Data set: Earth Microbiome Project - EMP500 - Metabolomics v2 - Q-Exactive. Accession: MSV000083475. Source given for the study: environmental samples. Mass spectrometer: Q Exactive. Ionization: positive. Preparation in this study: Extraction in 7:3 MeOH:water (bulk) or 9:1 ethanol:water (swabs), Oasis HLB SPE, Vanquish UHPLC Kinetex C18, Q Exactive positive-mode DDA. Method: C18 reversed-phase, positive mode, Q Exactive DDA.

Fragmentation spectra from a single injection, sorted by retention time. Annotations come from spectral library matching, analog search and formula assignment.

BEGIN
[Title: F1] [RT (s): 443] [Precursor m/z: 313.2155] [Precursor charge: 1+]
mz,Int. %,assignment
107.086,28,C8H11+
145.065,20,C10H9O+ loss of C11H20O
159.080,83,C11H11O+ loss of C10H18O
161.096,18,C11H13O+ loss of C10H16O
185.096,100,C13H13O+ loss of C8H16O
211.112,19,C15H15O+ loss of C6H14O
211.148,16,C16H19+ loss of C5H10O2
253.195,46,C19H25+ loss of C2H4O2
267.174,58,C19H23O+ loss of C2H6O
313.215,72,precursor
END
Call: Ion formula C21H29O2+; adduct and structure open.
Chance of each structure for C21H30O3 [M+H-H2O]+: 0.22 Dehydroepiandrosterone acetate, CC(=O)OC1CCC2(C)C(=CCC3C4CCC(=O)C4(C)CCC32)C1; 0.78 not listed

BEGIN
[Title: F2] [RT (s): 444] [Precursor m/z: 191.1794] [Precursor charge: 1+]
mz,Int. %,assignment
69.070,12,C5H9+ loss of C9H14
83.086,7,C6H11+ loss of C8H12
93.070,13,C7H9+ loss of C7H14
95.086,37,C7H11+ loss of C7H12
107.086,24,C8H11+ loss of C6H12
109.101,34,C8H13+ loss of C6H10
121.101,36,
135.117,57,
149.133,27,C11H17+ loss of C3H6
191.179,100,precursor
END
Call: Ion formula C14H23+; adduct and structure open.

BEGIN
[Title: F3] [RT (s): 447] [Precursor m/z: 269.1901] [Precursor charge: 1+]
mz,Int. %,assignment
81.070,20,C6H9+ loss of C13H16O
131.085,13,
147.080,12,C10H11O+ loss of C9H14
173.132,14,
183.117,16,C14H15+ loss of C5H10O
185.132,14,C14H17+ loss of C5H8O
209.132,21,C16H17+ loss of C3H8O
213.164,12,C16H21+ loss of C3H4O
227.143,15,C16H19O+ loss of C3H6
269.190,100,precursor
END
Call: Ion formula C19H25O+; adduct and structure open.

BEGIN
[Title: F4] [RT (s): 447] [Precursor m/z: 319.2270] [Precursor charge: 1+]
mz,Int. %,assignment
81.070,20,C6H9+
95.086,25,C7H11+
107.085,22,C8H11+
109.101,30,C8H13+
123.117,24,C9H15+ loss of C11H16O3
163.148,26,C12H19+ loss of C8H12O3
255.211,37,C19H27+ loss of CH2O2 + H2O
273.221,65,C19H29O+ loss of CH2O2
301.216,35,C20H29O2+ loss of H2O
319.225,100,precursor
END
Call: Ion formula C20H31O3+; adduct and structure open. Class: Prenol lipids.

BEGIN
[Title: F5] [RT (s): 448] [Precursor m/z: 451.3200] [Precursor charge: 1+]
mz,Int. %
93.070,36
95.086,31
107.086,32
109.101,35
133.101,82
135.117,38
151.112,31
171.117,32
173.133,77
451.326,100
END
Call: Unassigned.

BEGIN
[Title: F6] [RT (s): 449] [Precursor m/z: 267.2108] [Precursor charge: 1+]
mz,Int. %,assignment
95.085,27,C7H11+ loss of C13H16
155.085,17,C12H11+ loss of C8H16
169.101,16,C13H13+ loss of C7H14
171.117,17,
183.117,23,C14H15+ loss of C6H12
197.133,22,C15H17+ loss of C5H10
211.148,27,C16H19+ loss of C4H8
225.128,17,
225.163,27,C17H21+ loss of C3H6
267.210,100,precursor
END
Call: Ion formula C20H27+; adduct and structure open.

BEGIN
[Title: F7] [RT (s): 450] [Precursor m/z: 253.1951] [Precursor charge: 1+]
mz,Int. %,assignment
95.086,6,C7H11+ loss of C12H14
155.086,33,C12H11+ loss of C7H14
159.117,8,
169.101,10,C13H13+ loss of C6H12
171.117,10,
183.117,10,C14H15+ loss of C5H10
197.132,36,C15H17+ loss of C4H8
211.148,34,C16H19+ loss of C3H6
238.172,5,C18H22+•
253.195,100,precursor
END
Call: Ion formula C19H25+; adduct and structure open.

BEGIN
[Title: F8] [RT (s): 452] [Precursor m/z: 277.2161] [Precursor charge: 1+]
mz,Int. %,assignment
67.055,25,C5H7+
79.054,32,C6H7+ loss of C12H22O2
81.070,44,C6H9+ loss of C12H20O2
93.070,66,C7H9+ loss of C11H20O2
95.085,31,C7H11+ loss of C11H18O2
107.086,49,C8H11+ loss of C10H18O2
121.101,55,
135.117,64,
149.132,25,C11H17+ loss of C7H12O2
277.216,100,precursor
END
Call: Ion formula C18H29O2+; adduct and structure open. Possibly formed in the source.

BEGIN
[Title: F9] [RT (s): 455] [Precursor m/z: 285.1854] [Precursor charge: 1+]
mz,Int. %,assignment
95.086,34,C7H11+ loss of C12H14O2
109.101,37,C8H13+ loss of C11H12O2
131.086,37,
133.101,83,
145.101,32,
161.096,31,C11H13O+ loss of C8H12O
201.163,37,C15H21+ loss of C4H4O2
239.179,31,C18H23+ loss of CH2O2
267.211,46,
285.185,100,precursor
END
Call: Ion formula C19H25O2+; adduct and structure open.

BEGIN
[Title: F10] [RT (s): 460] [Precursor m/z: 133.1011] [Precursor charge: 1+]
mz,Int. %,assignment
55.055,3,
79.054,2,
91.054,22,C7H7+ loss of C3H6
93.070,6,C7H9+ loss of C3H4
105.070,100,C8H9+ loss of C2H4
117.070,2,
118.078,3,
131.086,7,
133.101,88,
END
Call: Ion formula C10H13+; adduct and structure open.

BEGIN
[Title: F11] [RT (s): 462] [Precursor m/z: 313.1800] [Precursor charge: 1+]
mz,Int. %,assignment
109.101,11,C8H13+
145.101,18,
159.081,41,C11H11O+ loss of C9H14O2
185.096,76,C13H13O+ loss of C7H12O2
197.096,11,C14H13O+ loss of C6H12O2
211.112,17,C15H15O+ loss of C5H10O2
225.128,9,C16H17O+ loss of C4H8O2
253.195,32,
267.175,29,C19H23O+ loss of CH2O2
313.180,100,precursor
END
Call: Level 3: related to the [M+H-H2O]+ ion of 7-hydroxy-1,4a-dimethyl-9-oxo-7-propan-2-yl-2,3,4,4b,5,6,10,10a-octahydrophenanthrene-1-carboxylic acid, CC(C)C1(O)C=C2C(=O)CC3C(C)(C(=O)O)CCCC3(C)C2CC1, with -H4 (-4.0313 Da). That gives C20H25O3+. The scaffold is a hypothesis.

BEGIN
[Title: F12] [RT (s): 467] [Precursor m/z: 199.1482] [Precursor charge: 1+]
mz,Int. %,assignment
69.070,3,C5H9+ loss of C10H10
105.070,4,C8H9+ loss of C7H10
129.070,9,C10H9+ loss of C5H10
131.086,3,
142.078,4,
143.085,36,C11H11+ loss of C4H8
157.101,42,
171.117,14,
184.124,4,
199.148,100,precursor
END
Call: Ion formula C15H19+; adduct and structure open.

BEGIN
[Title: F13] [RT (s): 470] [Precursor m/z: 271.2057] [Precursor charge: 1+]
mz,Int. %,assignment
81.070,29,C6H9+ loss of C13H18O
95.086,40,C7H11+ loss of C12H16O
109.101,48,C8H13+ loss of C11H14O
133.101,31,
147.117,33,
161.132,34,C12H17+ loss of C7H10O
175.148,28,C13H19+ loss of C6H8O
187.148,28,C14H19+ loss of C5H8O
215.179,37,C16H23+ loss of C3H4O
271.206,100,precursor
END
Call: Ion formula C19H27O+; adduct and structure open.

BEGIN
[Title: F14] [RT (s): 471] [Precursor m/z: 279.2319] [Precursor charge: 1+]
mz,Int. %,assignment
57.070,54,C4H9+
67.055,66,C5H7+
71.086,24,C5H11+
81.070,100,C6H9+ loss of C12H22O2
95.086,95,C7H11+ loss of C11H20O2
109.101,67,C8H13+ loss of C10H18O2
121.101,30,
123.117,35,C9H15+ loss of C9H16O2
135.117,23,
279.232,88,precursor
END
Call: Ion formula C18H31O2+; adduct and structure open.

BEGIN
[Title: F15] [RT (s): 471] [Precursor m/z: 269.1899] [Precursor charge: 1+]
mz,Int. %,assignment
95.086,18,C7H11+ loss of C12H14O
109.101,18,C8H13+ loss of C11H12O
159.117,19,
171.117,19,
173.132,16,
185.133,20,C14H17+ loss of C5H8O
199.148,22,C15H19+ loss of C4H6O
213.128,16,C15H17O+ loss of C4H8
213.164,18,C16H21+ loss of C3H4O
269.190,100,precursor
END
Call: Ion formula C19H25O+; adduct and structure open.

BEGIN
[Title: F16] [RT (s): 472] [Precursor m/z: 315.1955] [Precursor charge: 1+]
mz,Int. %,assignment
69.070,4,
145.065,3,C10H9O+ loss of C10H18O2
147.080,5,C10H11O+ loss of C10H16O2
171.080,4,C12H11O+ loss of C8H16O2
187.112,100,C13H15O+ loss of C7H12O2
199.112,9,C14H15O+ loss of C6H12O2
213.127,6,C15H17O+ loss of C5H10O2
227.143,7,C16H19O+ loss of C4H8O2
269.190,10,C19H25O+ loss of CH2O2
315.196,56,precursor
END
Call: C20H26O3, seen as [M+H]+. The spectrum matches 1,4a-dimethyl-9-oxo-7-propan-2-yl-3,4,10,10a-tetrahydro-2H-phenanthrene-1-carboxylic acid, CC(C)c1ccc2c(c1)C(=O)CC1C(C)(C(=O)O)CCCC21C (MSI level 2). (Prenol lipids)

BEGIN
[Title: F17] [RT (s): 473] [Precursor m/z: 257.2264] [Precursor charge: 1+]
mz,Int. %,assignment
95.086,16,C7H11+ loss of C12H18
109.101,18,C8H13+ loss of C11H16
133.101,13,
135.117,12,
147.117,19,
161.132,22,C12H17+ loss of C7H12
175.148,17,C13H19+ loss of C6H10
187.148,13,C14H19+ loss of C5H10
201.164,21,C15H21+ loss of C4H8
257.226,100,precursor
END
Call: Ion formula C19H29+; adduct and structure open.

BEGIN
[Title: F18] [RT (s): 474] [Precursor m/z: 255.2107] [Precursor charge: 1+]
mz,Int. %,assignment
109.101,11,C8H13+ loss of C11H14
131.086,11,
145.101,11,
147.117,11,
159.117,16,
171.117,9,
173.133,28,
185.132,15,C14H17+ loss of C5H10
199.148,20,C15H19+ loss of C4H8
255.211,100,precursor
END
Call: Ion formula C19H27+; adduct and structure open.

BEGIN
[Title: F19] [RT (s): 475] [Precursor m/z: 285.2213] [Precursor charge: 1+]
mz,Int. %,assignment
81.070,5,C6H9+
95.086,6,C7H11+ loss of C13H18O
109.101,6,C8H13+ loss of C12H16O
123.117,12,C9H15+ loss of C11H14O
147.080,7,C10H11O+ loss of C10H18
183.117,5,C14H15+ loss of C6H14O
197.133,10,C15H17+ loss of C5H12O
239.180,5,C18H23+ loss of C2H6O
267.210,8,C20H27+ loss of H2O
285.221,100,precursor
END
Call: Likely formula C20H28O ([M+H]+, ion C20H29O+). Class: Prenol lipids.
Chance of each structure for C20H28O [M+H]+: 0.49 7-Dehydroabietanone, CC(C)c1ccc2c(c1)C(=O)CC1C(C)(C)CCCC21C; 0.51 not listed

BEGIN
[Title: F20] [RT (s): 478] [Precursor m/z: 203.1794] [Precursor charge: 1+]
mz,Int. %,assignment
81.070,15,C6H9+ loss of C9H14
95.086,27,C7H11+ loss of C8H12
105.070,19,C8H9+ loss of C7H14
107.086,16,C8H11+ loss of C7H12
109.101,18,C8H13+ loss of C7H10
119.086,20,C9H11+ loss of C6H12
121.101,16,
133.101,27,
147.117,46,
203.180,100,precursor
END
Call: Ion formula C15H23+; adduct and structure open.
